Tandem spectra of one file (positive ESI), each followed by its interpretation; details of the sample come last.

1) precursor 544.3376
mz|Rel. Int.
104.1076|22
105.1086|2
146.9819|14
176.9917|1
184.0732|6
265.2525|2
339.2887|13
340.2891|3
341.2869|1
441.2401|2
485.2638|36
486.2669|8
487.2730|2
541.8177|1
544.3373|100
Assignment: C26H52NNaO7P+; most likely C26H52NO7P as [M+Na]+. No structure assigned. Class: Glycerophospholipids. Retention 7.9 min.
Annotated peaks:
104.1076 C5H14NO+
485.2638 C23H43NaO7P+
544.3373 precursor

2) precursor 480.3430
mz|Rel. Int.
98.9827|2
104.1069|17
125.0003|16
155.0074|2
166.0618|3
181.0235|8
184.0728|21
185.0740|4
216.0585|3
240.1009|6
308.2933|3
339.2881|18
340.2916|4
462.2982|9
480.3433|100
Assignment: C24H51NO6P+; most likely C24H50NO6P as [M+H]+. No structure assigned. Class: Glycerophospholipids. Retention 7.9 min.
Annotated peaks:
98.9827 H4O4P+
104.1069 C5H14NO+
166.0618 C5H13NO3P+
308.2933 C20H38NO+
339.2881 C21H39O3+
480.3433 precursor

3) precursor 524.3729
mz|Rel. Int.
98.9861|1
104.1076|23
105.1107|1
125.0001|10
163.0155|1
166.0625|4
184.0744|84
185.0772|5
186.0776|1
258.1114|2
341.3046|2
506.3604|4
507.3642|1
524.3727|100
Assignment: Level 3: LPC 18:0 | C26H54NO7P | [M+H]+. Retention 8.4 min.
Annotated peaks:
104.1076 C5H14NO+
166.0625 C5H13NO3P+
506.3604 C26H53NO6P+
524.3727 precursor

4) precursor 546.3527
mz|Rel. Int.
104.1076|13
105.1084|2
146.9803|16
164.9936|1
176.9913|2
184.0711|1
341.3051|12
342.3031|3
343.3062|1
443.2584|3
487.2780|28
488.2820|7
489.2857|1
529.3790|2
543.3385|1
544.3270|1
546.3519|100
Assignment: Tentative: LPC 18:0 (C26H54NO7P, [M+Na]+). Class: lysophosphatidylcholine. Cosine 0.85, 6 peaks. Retention 8.5 min.
Annotated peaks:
104.1076 C5H14NO+
176.9913 C3H7NaO5P+
341.3051 C21H41O3+
487.2780 C23H45NaO7P+
546.3519 precursor

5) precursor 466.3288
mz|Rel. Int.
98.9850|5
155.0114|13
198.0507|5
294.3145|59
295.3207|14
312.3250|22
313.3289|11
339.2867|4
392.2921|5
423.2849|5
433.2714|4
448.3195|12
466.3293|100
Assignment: C23H49NO6P+; most likely C23H48NO6P as [M+H]+. No structure assigned. Class: Glycerophospholipids. Retention 8.6 min.
Annotated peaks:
98.9850 H4O4P+
198.0507 C5H13NO5P+
294.3145 C20H40N+
312.3250 C20H42NO+
339.2867 C21H39O3+
392.2921 C20H43NO4P+
423.2849 C21H44O6P+
448.3195 C23H47NO5P+
466.3293 precursor
Candidates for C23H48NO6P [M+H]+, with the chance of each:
CCCCCCCCC=CCCCCCCCCNCCOP(=O)(O)OCC(O)CO (in silico): 0.09
none of these: 0.91

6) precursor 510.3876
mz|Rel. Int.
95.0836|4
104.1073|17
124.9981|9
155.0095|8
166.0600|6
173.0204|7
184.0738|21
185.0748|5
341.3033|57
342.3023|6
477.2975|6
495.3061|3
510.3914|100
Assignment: C26H57NO6P+; most likely C26H56NO6P as [M+H]+. No structure assigned. Class: Glycerophospholipids. Retention 8.6 min.
Annotated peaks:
104.1073 C5H14NO+
155.0095 C3H8O5P+
173.0204 C3H10O6P+
341.3033 C21H41O3+
342.3023 C20H40NO3+
510.3914 precursor

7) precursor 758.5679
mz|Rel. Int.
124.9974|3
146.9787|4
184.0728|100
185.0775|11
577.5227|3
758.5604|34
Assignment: [M+H]+ of PC 34:2, C42H80NO8P. Retention 8.7 min.

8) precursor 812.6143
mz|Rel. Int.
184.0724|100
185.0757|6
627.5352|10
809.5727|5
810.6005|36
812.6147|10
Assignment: Level 3: PC 38:3 | C46H86NO8P | [M+H]+. Only the total of carbons and double bonds is known. Retention 8.9 min.
Annotated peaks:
627.5352 C41H71O4+
812.6147 precursor

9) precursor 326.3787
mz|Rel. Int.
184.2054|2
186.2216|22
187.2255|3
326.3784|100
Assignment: [M]+ of C22H48N: Didecyl-dimethylammonium, CCCCCCCCCC[N+](C)(C)CCCCCCCCCC, or an isomer much like it. Class: Organonitrogen compounds. Retention 9.1 min.
Annotated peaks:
184.2054 C12H26N+
186.2216 C12H28N+
326.3784 precursor
Candidates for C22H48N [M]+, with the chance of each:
Didecyl-dimethylammonium, CCCCCCCCCC[N+](C)(C)CCCCCCCCCC: 0.96
none of these: 0.04

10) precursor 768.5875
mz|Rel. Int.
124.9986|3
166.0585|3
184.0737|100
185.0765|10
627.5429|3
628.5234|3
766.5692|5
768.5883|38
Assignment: ether phosphatidylcholine; PC O-36:4; C44H82NO7P; [M+H]+. Retention 9.1 min.

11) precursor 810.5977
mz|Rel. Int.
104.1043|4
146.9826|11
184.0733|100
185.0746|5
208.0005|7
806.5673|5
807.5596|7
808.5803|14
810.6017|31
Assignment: C46H85NO8P+; most likely C46H84NO8P as [M+H]+. No structure assigned. Class: Glycerophospholipids. Retention 9.1 min.
Annotated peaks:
208.0005 C5H7NO6P+
810.6017 precursor

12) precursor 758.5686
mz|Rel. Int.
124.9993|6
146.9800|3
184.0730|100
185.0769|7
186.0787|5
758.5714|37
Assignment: [M+H]+ of PC 34:2, C42H80NO8P. Retention 9.2 min.

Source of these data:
Sample origin: Homo sapiens
Acquired on: maXis
Study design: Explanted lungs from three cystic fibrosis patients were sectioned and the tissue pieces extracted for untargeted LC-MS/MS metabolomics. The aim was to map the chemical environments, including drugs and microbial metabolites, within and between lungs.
Clinical group: cystic fibrosis
Extract: ethyl acetate:methanol:water 2:2:1
Material: lung tissue
Dataset: Cystic Fibrosis Human lung tissue
Repository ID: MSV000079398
